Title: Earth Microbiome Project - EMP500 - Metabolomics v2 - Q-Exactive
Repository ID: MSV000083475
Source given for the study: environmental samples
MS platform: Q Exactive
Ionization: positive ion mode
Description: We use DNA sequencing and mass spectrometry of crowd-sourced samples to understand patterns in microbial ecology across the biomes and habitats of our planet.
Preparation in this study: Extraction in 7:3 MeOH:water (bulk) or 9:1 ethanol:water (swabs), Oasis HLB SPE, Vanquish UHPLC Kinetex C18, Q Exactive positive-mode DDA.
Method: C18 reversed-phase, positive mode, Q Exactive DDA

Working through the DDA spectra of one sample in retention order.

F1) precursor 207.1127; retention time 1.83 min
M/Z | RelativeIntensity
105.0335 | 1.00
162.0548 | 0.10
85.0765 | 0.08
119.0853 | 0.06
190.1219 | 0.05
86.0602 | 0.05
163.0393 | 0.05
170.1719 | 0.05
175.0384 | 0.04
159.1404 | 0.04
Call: Ion C11H15N2O2+, likely [M+H]+ of C11H14N2O2; structure open. (p = 0.93).
Peak assignments: 162.0548 C9H8NO2+ (loss of C2H7N); 119.0853 C9H11+ (loss of C2H4N2O2); 105.0335 C7H5O+; 86.0602 C4H8NO+; 85.0765 C4H9N2+

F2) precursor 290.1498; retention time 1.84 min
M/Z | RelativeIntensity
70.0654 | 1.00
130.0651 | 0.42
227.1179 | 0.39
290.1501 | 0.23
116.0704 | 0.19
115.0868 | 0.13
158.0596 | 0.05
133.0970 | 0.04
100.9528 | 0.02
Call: Ion C15H20N3O3+, likely [M+H]+ of C15H19N3O3; structure open. Likely class: Carboxylic acids and derivatives. (p = 0.98).
Ranked candidates for C15H19N3O3 [M+H]+: 2-amino-5-[[2-(1H-indol-3-yl)acetyl]amino]pentanoic acid, NC(CCCNC(=O)Cc1c[nH]c2ccccc12)C(=O)O (in silico) (0.20); other (0.80)
Peak assignments: 290.1501 C15H20N3O3+ precursor; 227.1179 C14H15N2O+ (loss of CH5NO2); 158.0596 C10H8NO+; 130.0651 C9H8N+; 116.0704 C5H10NO2+; 115.0868 C5H11N2O+; 70.0654 C4H8N+

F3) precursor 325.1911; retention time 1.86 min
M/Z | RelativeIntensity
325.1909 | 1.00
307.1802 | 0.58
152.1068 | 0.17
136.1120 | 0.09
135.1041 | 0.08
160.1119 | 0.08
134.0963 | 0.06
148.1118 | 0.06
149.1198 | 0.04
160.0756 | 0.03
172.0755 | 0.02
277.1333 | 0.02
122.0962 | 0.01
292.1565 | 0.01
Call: Composition C20H25N2O2+; not identified further. (p = 1.00).
Peak assignments: 325.1909 C20H25N2O2+ precursor; 307.1802 C20H23N2O+ (loss of H2O); 160.1119 C11H14N+; 160.0756 C10H10NO+; 152.1068 C9H14NO+; 148.1118 C10H14N+; 136.1120 C9H14N+; 135.1041 C9H13N+•; 134.0963 C9H12N+

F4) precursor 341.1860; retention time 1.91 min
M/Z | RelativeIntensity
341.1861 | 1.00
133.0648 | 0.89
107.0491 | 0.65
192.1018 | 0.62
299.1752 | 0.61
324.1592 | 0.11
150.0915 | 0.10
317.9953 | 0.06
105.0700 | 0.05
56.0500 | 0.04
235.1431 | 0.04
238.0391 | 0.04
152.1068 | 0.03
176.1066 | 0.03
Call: Composition C20H25N2O3+; not identified further. (p = 0.97).
Peak assignments: 341.1861 C20H25N2O3+ precursor; 324.1592 C20H22NO3+ (loss of NH3); 299.1752 C18H23N2O2+ (loss of C2H2O); 235.1431 C13H19N2O2+; 192.1018 C11H14NO2+; 150.0915 C9H12NO+; 133.0648 C9H9O+; 107.0491 C7H7O+; 105.0700 C8H9+; 56.0500 C3H6N+

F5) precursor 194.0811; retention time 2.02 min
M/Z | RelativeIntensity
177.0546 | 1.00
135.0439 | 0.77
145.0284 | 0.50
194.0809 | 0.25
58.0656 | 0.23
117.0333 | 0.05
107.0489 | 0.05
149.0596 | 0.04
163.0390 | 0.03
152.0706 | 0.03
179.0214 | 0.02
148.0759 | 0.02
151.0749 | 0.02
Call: Level 3: C10H11NO3 | [M+H]+ | Ferulamide or isomer | COc1cc(C=CC(N)=O)ccc1O.
Peak assignments: 194.0809 C10H12NO3+ precursor; 177.0546 C10H9O3+ (loss of NH3); 163.0390 C9H7O3+ (loss of CH5N); 152.0706 C8H10NO2+ (loss of C2H2O); 151.0749 C9H11O2+ (loss of HNCO); 149.0596 C9H9O2+ (loss of CH3NO); 145.0284 C9H5O2+ (loss of CH7NO); 135.0439 C8H7O2+ (loss of C2H5NO); 117.0333 C8H5O+ (loss of C2H7NO2)

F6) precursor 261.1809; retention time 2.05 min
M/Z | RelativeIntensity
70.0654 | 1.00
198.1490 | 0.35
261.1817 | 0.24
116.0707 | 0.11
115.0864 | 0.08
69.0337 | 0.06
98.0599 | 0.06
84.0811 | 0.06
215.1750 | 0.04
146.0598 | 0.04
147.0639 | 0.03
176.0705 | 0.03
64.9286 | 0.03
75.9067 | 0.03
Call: Ion C12H25N2O4+, likely [M+H]+ of C12H24N2O4; structure open. Likely class: Carboxylic acids and derivatives. (p = 0.97).
Ranked candidates for C12H24N2O4 [M+H]+: NCCCC(NC(=O)CCCCCCO)C(=O)O (in silico) (0.10); CCCCC(O)CC(=O)NC(CCCN)C(=O)O (in silico) (0.09); other (0.81)
Peak assignments: 261.1817 C12H25N2O4+ precursor; 215.1750 C11H23N2O2+ (loss of CH2O2); 198.1490 C11H20NO2+ (loss of CH5NO2); 116.0707 C5H10NO2+; 115.0864 C5H11N2O+; 98.0599 C5H8NO+; 84.0811 C5H10N+; 70.0654 C4H8N+; 69.0337 C4H5O+

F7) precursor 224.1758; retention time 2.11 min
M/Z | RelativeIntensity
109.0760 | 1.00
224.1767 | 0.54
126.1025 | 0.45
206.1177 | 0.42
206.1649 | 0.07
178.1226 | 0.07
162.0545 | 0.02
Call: Ion C12H22N3O+, likely [M+H]+ of C12H21N3O; structure open. (p = 0.99).
Peak assignments: 224.1767 C12H22N3O+ precursor; 206.1649 C12H20N3+ (loss of H2O); 178.1226 C11H16NO+ (loss of CH6N2); 126.1025 C6H12N3+ (loss of C6H10O); 109.0760 C6H9N2+

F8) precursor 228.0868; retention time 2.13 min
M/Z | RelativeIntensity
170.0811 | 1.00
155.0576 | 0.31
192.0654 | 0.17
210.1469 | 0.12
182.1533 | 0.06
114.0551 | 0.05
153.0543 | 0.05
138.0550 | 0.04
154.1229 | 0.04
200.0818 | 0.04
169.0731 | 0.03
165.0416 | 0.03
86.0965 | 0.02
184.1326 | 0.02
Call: Ion C10H14NO5+, likely [M+H]+ of C10H13NO5; structure open. (p = 0.97).
Peak assignments: 192.0654 C10H10NO3+ (loss of 2 H2O); 170.0811 C8H12NO3+ (loss of C2H2O2); 155.0576 C7H9NO3+•; 153.0543 C8H9O3+ (loss of C2H5NO2); 114.0551 C5H8NO2+

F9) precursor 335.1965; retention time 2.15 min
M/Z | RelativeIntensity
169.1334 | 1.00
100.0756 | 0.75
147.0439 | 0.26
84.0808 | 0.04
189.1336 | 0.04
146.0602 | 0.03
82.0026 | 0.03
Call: Ion C18H27N2O4+, likely [M+H]+ of C18H26N2O4; structure open. (p = 0.74).
Peak assignments: 169.1334 C9H17N2O+; 147.0439 C9H7O2+; 100.0756 C5H10NO+

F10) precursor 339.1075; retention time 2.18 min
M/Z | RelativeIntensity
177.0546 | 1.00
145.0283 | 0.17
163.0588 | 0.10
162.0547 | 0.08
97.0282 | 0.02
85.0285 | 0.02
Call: Composition C16H19O8+; not identified further. (p = 0.99).
Peak assignments: 177.0546 C10H9O3+; 145.0283 C9H5O2+

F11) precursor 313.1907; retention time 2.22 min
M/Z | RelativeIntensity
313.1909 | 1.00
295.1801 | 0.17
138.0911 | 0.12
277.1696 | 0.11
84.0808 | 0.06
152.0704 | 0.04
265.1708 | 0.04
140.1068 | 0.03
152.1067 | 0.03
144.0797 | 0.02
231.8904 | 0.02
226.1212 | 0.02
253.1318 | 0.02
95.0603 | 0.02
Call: Composition C19H25N2O2+; not identified further. (p = 1.00).
Peak assignments: 313.1909 C19H25N2O2+ precursor; 295.1801 C19H23N2O+ (loss of H2O); 277.1696 C19H21N2+ (loss of 2 H2O); 152.1067 C9H14NO+; 152.0704 C8H10NO2+; 144.0797 C10H10N+; 140.1068 C8H14NO+; 138.0911 C8H12NO+; 95.0603 C5H7N2+; 84.0808 C5H10N+

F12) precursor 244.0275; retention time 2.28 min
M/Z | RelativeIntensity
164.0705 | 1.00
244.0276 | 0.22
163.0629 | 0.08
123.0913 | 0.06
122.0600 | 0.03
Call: Ion C9H10NO5S+, likely [M+H]+ of C9H9NO5S; structure open. (p = 0.98).
Ranked candidates for C9H9NO5S [M+H]+: O=C1CCc2cc(OS(=O)(=O)O)ccc2N1 (in silico) (0.16); other (0.84)
Peak assignments: 244.0276 C9H10NO5S+ precursor; 164.0705 C9H10NO2+ (loss of SO3)

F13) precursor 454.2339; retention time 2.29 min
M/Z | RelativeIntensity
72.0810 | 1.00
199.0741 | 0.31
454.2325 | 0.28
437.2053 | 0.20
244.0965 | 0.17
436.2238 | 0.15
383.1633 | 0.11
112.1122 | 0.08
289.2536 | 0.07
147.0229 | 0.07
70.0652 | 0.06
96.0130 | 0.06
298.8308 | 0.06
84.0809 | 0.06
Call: Composition C25H32N3O5+; not identified further. (p = 0.94).
Peak assignments: 454.2325 C25H32N3O5+ precursor; 436.2238 C25H30N3O4+ (loss of H2O); 244.0965 C14H14NO3+; 199.0741 C11H9N3O+•; 112.1122 C7H14N+; 84.0809 C5H10N+; 72.0810 C4H10N+; 70.0652 C4H8N+

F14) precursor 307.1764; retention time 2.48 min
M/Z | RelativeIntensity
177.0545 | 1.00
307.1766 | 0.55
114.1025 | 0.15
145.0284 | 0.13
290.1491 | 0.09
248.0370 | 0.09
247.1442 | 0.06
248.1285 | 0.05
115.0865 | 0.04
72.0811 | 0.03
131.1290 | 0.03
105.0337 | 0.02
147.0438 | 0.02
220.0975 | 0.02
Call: C15H22N4O3, [M+H]+: Feruloyl agmatine or an isomer (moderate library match). N(CCCCN=C(N)N)C(=O)C=Cc1ccc(O)c(OC)c1.
Peak assignments: 307.1766 C15H23N4O3+ precursor; 177.0545 C10H9O3+; 145.0284 C9H5O2+; 131.1290 C5H15N4+; 114.1025 C5H12N3+; 72.0811 C4H10N+

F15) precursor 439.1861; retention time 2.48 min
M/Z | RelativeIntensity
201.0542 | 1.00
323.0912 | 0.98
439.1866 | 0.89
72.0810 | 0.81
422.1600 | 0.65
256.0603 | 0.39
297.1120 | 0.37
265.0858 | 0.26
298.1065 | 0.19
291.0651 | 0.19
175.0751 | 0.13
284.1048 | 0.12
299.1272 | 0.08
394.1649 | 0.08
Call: Ion formula probably C24H27N2O6+. (p = 0.88).
Peak assignments: 439.1866 C24H27N2O6+ precursor; 422.1600 C24H24NO6+ (loss of NH3); 394.1649 C23H24NO5+ (loss of CH3NO); 323.0912 C19H15O5+; 299.1272 C18H19O4+; 298.1065 C17H16NO4+; 297.1120 C18H17O4+; 291.0651 C18H11O4+; 284.1048 C17H16O4+•; 265.0858 C17H13O3+; 256.0603 C14H10NO4+; 201.0542 C12H9O3+; 175.0751 C11H11O2+; 72.0810 C4H10N+

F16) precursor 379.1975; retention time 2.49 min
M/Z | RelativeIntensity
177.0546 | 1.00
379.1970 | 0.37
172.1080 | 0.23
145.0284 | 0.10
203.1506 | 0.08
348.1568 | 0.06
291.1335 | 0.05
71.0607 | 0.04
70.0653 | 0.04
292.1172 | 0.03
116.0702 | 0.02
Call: Ion C18H27N4O5+, likely [M+H]+ of C18H26N4O5; structure open. (p = 0.90).
Peak assignments: 379.1970 C18H27N4O5+ precursor; 291.1335 C15H19N2O4+ (loss of C3H8N2O); 203.1506 C8H19N4O2+; 177.0546 C10H9O3+; 172.1080 C7H14N3O2+; 145.0284 C9H5O2+; 71.0607 C3H7N2+

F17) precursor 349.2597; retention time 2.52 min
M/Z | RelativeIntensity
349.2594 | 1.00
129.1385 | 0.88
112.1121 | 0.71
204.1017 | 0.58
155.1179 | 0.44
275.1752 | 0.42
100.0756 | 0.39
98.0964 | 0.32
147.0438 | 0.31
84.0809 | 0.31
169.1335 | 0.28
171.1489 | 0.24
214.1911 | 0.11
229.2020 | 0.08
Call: Ion formula probably C19H33N4O2+. (p = 0.61).
Peak assignments: 349.2594 C19H33N4O2+ precursor; 275.1752 C16H23N2O2+ (loss of C3H10N2); 229.2020 C11H25N4O+; 214.1911 C11H24N3O+; 204.1017 C12H14NO2+; 171.1489 C9H19N2O+; 169.1335 C9H17N2O+; 155.1179 C8H15N2O+; 147.0438 C9H7O2+; 129.1385 C7H17N2+; 112.1121 C7H14N+; 100.0756 C5H10NO+; 98.0964 C6H12N+; 84.0809 C5H10N+

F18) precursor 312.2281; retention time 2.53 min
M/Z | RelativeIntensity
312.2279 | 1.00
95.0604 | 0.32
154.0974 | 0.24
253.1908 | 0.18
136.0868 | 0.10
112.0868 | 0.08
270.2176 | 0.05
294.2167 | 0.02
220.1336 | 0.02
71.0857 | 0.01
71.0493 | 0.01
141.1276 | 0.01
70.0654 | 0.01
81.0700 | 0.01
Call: Ion C16H30N3O3+, likely [M+H]+ of C16H29N3O3; structure open. (p = 0.77).
Ranked candidates for C16H29N3O3 [M+H]+: CCCCCC(O)C(CCO)n1cnc(CCNC(C)=O)c1 (in silico) (0.17); other (0.83)
Peak assignments: 312.2279 C16H30N3O3+ precursor; 294.2167 C16H28N3O2+ (loss of H2O); 270.2176 C14H28N3O2+ (loss of C2H2O); 253.1908 C14H25N2O2+ (loss of C2H5NO); 220.1336 C13H18NO2+ (loss of C3H12N2O); 154.0974 C7H12N3O+; 136.0868 C7H10N3+; 112.0868 C5H10N3+; 95.0604 C5H7N2+; 71.0857 C5H11+

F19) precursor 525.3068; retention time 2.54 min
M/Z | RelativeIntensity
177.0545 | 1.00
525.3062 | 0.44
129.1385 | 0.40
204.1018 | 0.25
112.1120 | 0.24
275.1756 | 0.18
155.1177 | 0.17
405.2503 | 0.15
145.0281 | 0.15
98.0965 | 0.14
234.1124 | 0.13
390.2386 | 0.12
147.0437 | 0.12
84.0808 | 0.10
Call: Ion C29H41N4O5+, likely [M+H]+ of C29H40N4O5; structure open. (p = 0.99).
Ranked candidates for C29H40N4O5 [M+H]+: COc1cc(C=CC(=O)N(CCCNCCCCNCCCN)C(=O)C=Cc2ccc(O)cc2)ccc1O (0.16); COc1cc(C=CC(=O)N2CCCCNCCCNC(c3ccc(O)cc3)CC(=O)NCCC2)ccc1O (in silico) (0.09); other (0.75)
Peak assignments: 525.3062 C29H41N4O5+ precursor; 405.2503 C21H33N4O4+; 390.2386 C21H32N3O4+; 275.1756 C16H23N2O2+; 234.1124 C13H16NO3+; 204.1018 C12H14NO2+; 177.0545 C10H9O3+; 155.1177 C8H15N2O+; 147.0437 C9H7O2+; 145.0281 C9H5O2+; 129.1385 C7H17N2+; 112.1120 C7H14N+; 98.0965 C6H12N+; 84.0808 C5H10N+

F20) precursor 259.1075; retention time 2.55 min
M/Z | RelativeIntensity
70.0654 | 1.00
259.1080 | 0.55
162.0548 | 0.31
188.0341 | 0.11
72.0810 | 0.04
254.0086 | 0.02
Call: Ion C14H15N2O3+, likely [M+H]+ of C14H14N2O3; structure open. (p = 0.96).
Ranked candidates for C14H14N2O3 [M+H]+: N-(2-oxochromen-6-yl)pyrrolidine-2-carboxamide, O=C(Nc1ccc2oc(=O)ccc2c1)C1CCCN1 (0.47); other (0.53)
Peak assignments: 259.1080 C14H15N2O3+ precursor; 188.0341 C10H6NO3+ (loss of C4H9N); 162.0548 C9H8NO2+ (loss of C5H7NO); 70.0654 C4H8N+

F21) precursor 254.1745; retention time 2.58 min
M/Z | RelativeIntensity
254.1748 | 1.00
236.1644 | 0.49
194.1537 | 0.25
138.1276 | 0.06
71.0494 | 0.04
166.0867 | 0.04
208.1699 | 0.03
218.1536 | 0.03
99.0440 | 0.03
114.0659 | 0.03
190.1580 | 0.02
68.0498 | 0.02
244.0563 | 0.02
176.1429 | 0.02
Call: Composition C14H24NO3+; not identified further. (p = 0.93).
Ranked candidates for C14H23NO3 [M+H]+: Myxofacycline B, CCCCCCCc1cc(CCCC(=O)O)no1 (0.15); other (0.85)
Peak assignments: 254.1748 C14H24NO3+ precursor; 236.1644 C14H22NO2+ (loss of H2O); 218.1536 C14H20NO+ (loss of 2 H2O); 208.1699 C13H22NO+ (loss of CH2O2); 194.1537 C12H20NO+ (loss of C2H4O2); 190.1580 C13H20N+ (loss of CH2O2 + H2O); 166.0867 C9H12NO2+ (loss of C5H12O); 138.1276 C9H16N+; 99.0440 C5H7O2+; 71.0494 C4H7O+; 68.0498 C4H6N+

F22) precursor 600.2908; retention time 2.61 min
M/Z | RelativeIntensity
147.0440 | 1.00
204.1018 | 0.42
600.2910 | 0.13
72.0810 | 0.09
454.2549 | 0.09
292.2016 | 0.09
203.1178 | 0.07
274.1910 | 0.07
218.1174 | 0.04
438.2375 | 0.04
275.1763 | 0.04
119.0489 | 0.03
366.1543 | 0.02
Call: Ion C31H42N3O9+, likely [M+H]+ of C31H41N3O9; structure open. (p = 0.99).
Peak assignments: 600.2910 C31H42N3O9+ precursor; 454.2549 C22H36N3O7+; 438.2375 C25H32N3O4+; 292.2016 C16H26N3O2+; 274.1910 C16H24N3O+; 218.1174 C13H16NO2+; 204.1018 C12H14NO2+; 203.1178 C12H15N2O+; 147.0440 C9H7O2+; 72.0810 C4H10N+

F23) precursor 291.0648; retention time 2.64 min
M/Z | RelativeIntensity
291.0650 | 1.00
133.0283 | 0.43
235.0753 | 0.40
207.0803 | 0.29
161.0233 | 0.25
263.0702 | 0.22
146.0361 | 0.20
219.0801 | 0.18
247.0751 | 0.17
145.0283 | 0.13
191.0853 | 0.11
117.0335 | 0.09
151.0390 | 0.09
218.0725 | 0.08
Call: Composition C18H11O4+; not identified further. (p = 0.99).
Peak assignments: 291.0650 C18H11O4+ precursor; 263.0702 C17H11O3+ (loss of CO); 247.0751 C17H11O2+ (loss of CO2); 235.0753 C16H11O2+ (loss of C2O2); 219.0801 C16H11O+ (loss of C2O3); 218.0725 C16H10O+•; 207.0803 C15H11O+ (loss of C3O3); 191.0853 C15H11+ (loss of C3O4); 161.0233 C9H5O3+; 146.0361 C9H6O2+•; 145.0283 C9H5O2+; 133.0283 C8H5O2+; 117.0335 C8H5O+

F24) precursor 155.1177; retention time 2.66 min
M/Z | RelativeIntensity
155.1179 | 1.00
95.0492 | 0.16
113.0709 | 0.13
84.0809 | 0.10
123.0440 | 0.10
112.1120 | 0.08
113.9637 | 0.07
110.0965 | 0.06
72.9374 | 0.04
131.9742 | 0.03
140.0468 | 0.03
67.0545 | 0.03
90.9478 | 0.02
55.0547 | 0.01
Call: Composition C8H15N2O+; not identified further. (p = 0.98).
Peak assignments: 155.1179 C8H15N2O+ precursor; 113.0709 C5H9N2O+ (loss of C3H6); 112.1120 C7H14N+ (loss of HNCO); 110.0965 C7H12N+ (loss of CH3NO); 95.0492 C6H7O+ (loss of C2H8N2); 84.0809 C5H10N+ (loss of C3H5NO); 67.0545 C5H7+ (loss of C3H8N2O); 55.0547 C4H7+

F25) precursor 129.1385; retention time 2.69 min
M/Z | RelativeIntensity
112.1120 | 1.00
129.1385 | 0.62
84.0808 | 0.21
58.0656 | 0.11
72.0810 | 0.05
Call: Ion C7H17N2+, likely [M+H]+ of C7H16N2; structure open. Likely class: Organonitrogen compounds. (p = 0.93).
Ranked candidates for C7H16N2 [M+H]+: 3-pyrrolidin-1-ylpropan-1-amine, NCCCN1CCCC1 (0.23); other (0.77)
Peak assignments: 129.1385 C7H17N2+ precursor; 112.1120 C7H14N+ (loss of NH3); 84.0808 C5H10N+ (loss of C2H7N); 72.0810 C4H10N+ (loss of C3H7N); 58.0656 C3H8N+ (loss of C4H9N)

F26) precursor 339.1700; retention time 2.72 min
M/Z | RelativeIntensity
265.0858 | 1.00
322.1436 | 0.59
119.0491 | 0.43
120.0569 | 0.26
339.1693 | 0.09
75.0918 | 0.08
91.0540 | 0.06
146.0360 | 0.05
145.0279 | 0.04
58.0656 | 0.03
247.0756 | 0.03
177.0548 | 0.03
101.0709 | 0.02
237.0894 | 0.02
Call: Ion C20H23N2O3+, likely [M+H]+ of C20H22N2O3; structure open. (p = 0.81).
Peak assignments: 339.1693 C20H23N2O3+ precursor; 322.1436 C20H20NO3+ (loss of NH3); 265.0858 C17H13O3+ (loss of C3H10N2); 145.0279 C9H5O2+; 120.0569 C8H8O+•; 119.0491 C8H7O+; 91.0540 C7H7+; 75.0918 C3H11N2+

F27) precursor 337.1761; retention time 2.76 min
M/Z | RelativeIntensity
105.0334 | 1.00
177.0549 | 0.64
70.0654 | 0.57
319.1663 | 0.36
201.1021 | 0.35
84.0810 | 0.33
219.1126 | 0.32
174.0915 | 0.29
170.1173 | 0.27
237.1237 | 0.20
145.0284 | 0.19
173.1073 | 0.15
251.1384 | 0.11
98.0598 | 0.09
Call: Best formula C17H24N2O5 as [M+H]+; not identified further.
Peak assignments: 251.1384 C13H19N2O3+ (loss of C4H6O2); 237.1237 C12H17N2O3+; 219.1126 C12H15N2O2+; 201.1021 C12H13N2O+; 177.0549 C10H9O3+; 174.0915 C11H12NO+; 173.1073 C11H13N2+; 170.1173 C9H16NO2+; 145.0284 C9H5O2+; 105.0334 C7H5O+; 98.0598 C5H8NO+; 84.0810 C5H10N+; 70.0654 C4H8N+

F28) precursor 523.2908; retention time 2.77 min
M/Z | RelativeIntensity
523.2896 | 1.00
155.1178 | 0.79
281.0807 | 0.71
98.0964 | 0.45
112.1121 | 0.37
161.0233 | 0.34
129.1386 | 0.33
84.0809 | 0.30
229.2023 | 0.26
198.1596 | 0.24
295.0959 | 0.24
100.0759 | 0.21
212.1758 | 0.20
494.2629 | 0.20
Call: Ion C29H39N4O5+, likely [M+H]+ of C29H38N4O5; structure open. (p = 0.94).
Ranked candidates for C29H38N4O5 [M+H]+: Ephedradine B, COc1cc(C2Oc3ccc4cc3C2C(=O)N2CCCCNCCCNC4CC(O)=NCCC2)ccc1O (0.11); COc1cc2cc3c1OC(c1ccc(O)cc1)C3C(=O)N1CCCCNCCCNC2CC(=O)NCCC1 (0.06); COc1ccc(C2Oc3c(O)cc4cc3C2C(=O)N2CCCCNCCCNC4CC(=O)NCCC2)cc1 (in silico) (0.05); other (0.78)
Peak assignments: 523.2896 C29H39N4O5+ precursor; 295.0959 C18H15O4+; 281.0807 C17H13O4+; 229.2023 C11H25N4O+; 212.1758 C11H22N3O+; 198.1596 C10H20N3O+; 161.0233 C9H5O3+; 155.1178 C8H15N2O+; 129.1386 C7H17N2+; 112.1121 C7H14N+; 100.0759 C5H10NO+; 98.0964 C6H12N+; 84.0809 C5H10N+

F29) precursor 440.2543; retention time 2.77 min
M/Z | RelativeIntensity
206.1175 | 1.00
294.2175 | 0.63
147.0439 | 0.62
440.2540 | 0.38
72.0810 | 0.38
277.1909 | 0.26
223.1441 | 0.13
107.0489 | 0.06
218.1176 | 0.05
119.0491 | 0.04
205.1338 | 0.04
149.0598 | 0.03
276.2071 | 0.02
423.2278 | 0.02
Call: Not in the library, but it fragments like Dicoumaroyl Spermidine (O=C(C=Cc1ccc(O)cc1)NCCCCNCCCNC(=O)C=Cc1ccc(O)cc1) offset by +2.0157 = +H2. Likely C25H33N3O4, observed as [M+H]+. The link is tentative.
Peak assignments: 440.2540 C25H34N3O4+ precursor; 423.2278 C25H31N2O4+ (loss of NH3); 294.2175 C16H28N3O2+; 277.1909 C16H25N2O2+; 276.2071 C16H26N3O+; 223.1441 C12H19N2O2+; 206.1175 C12H16NO2+; 205.1338 C12H17N2O+; 149.0598 C9H9O2+; 147.0439 C9H7O2+; 119.0491 C8H7O+; 72.0810 C4H10N+

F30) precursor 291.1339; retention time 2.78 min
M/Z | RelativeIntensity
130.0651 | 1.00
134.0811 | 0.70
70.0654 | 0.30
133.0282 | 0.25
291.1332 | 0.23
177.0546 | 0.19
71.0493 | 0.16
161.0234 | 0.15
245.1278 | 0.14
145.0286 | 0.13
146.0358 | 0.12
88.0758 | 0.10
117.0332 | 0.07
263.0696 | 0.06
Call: Ion C15H19N2O4+, likely [M+H]+ of C15H18N2O4; structure open. (p = 0.98).
Ranked candidates for C15H18N2O4 [M+H]+: O=C(Cc1c[nH]c2ccccc12)NC(CCCO)C(=O)O (in silico) (0.09); O=C(Cc1c[nH]c2ccccc12)NCCCC(O)C(=O)O (in silico) (0.05); other (0.86)
Peak assignments: 291.1332 C15H19N2O4+ precursor; 245.1278 C14H17N2O2+ (loss of CH2O2); 177.0546 C10H9O3+; 161.0234 C9H5O3+; 146.0358 C9H6O2+•; 145.0286 C9H5O2+; 134.0811 C5H12NO3+; 133.0282 C8H5O2+; 130.0651 C9H8N+; 117.0332 C8H5O+; 88.0758 C4H10NO+; 71.0493 C4H7O+; 70.0654 C4H8N+

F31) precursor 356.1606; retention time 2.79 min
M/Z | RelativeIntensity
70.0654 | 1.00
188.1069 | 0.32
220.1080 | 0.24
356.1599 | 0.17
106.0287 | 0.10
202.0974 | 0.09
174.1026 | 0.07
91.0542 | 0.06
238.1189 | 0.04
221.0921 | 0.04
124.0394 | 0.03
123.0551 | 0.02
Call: Ion C19H22N3O4+, likely [M+H]+ of C19H21N3O4; structure open. (p = 0.99).
Peak assignments: 356.1599 C19H22N3O4+ precursor; 238.1189 C11H16N3O3+; 221.0921 C11H13N2O3+; 220.1080 C11H14N3O2+; 202.0974 C11H12N3O+; 188.1069 C12H14NO+; 174.1026 C10H12N3+; 106.0287 C6H4NO+; 91.0542 C7H7+; 70.0654 C4H8N+

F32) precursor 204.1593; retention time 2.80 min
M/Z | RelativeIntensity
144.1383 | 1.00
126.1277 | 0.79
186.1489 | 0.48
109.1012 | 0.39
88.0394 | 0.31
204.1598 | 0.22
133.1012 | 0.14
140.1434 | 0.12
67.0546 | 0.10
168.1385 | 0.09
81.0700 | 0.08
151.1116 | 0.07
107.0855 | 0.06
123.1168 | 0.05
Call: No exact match. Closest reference: 2-amino-3-hydroxynonanoic acid, CCCCCCC(O)C(N)C(=O)O ([M+H]+ 190.1438), shifted by +14.0157 (+CH2). So [M+H]+ of C10H21NO3. Likely change: one more CH2 (methylated form or homolog). The link is tentative.
Peak assignments: 204.1598 C10H22NO3+ precursor; 186.1489 C10H20NO2+ (loss of H2O); 168.1385 C10H18NO+ (loss of 2 H2O); 151.1116 C10H15O+ (loss of 2 H2O + NH3); 144.1383 C8H18NO+ (loss of C2H4O2); 140.1434 C9H18N+ (loss of CH2O2 + H2O); 126.1277 C8H16N+ (loss of C2H6O3); 123.1168 C9H15+ (loss of CH7NO3); 109.1012 C8H13+ (loss of C2H9NO3); 107.0855 C8H11+ (loss of C2H11NO3); 88.0394 C3H6NO2+; 81.0700 C6H9+; 67.0546 C5H7+

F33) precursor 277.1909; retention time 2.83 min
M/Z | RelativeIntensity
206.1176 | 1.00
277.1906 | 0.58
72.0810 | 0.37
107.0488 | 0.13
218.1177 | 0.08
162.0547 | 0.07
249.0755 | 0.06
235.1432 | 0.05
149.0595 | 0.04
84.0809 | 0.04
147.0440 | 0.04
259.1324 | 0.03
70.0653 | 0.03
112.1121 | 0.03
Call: Ion formula probably C16H25N2O2+. (p = 0.66).
Peak assignments: 277.1906 C16H25N2O2+ precursor; 235.1432 C13H19N2O2+ (loss of C3H6); 218.1177 C13H16NO2+ (loss of C3H9N); 206.1176 C12H16NO2+ (loss of C4H9N); 162.0547 C9H8NO2+; 149.0595 C9H9O2+; 107.0488 C7H7O+; 84.0809 C5H10N+; 72.0810 C4H10N+
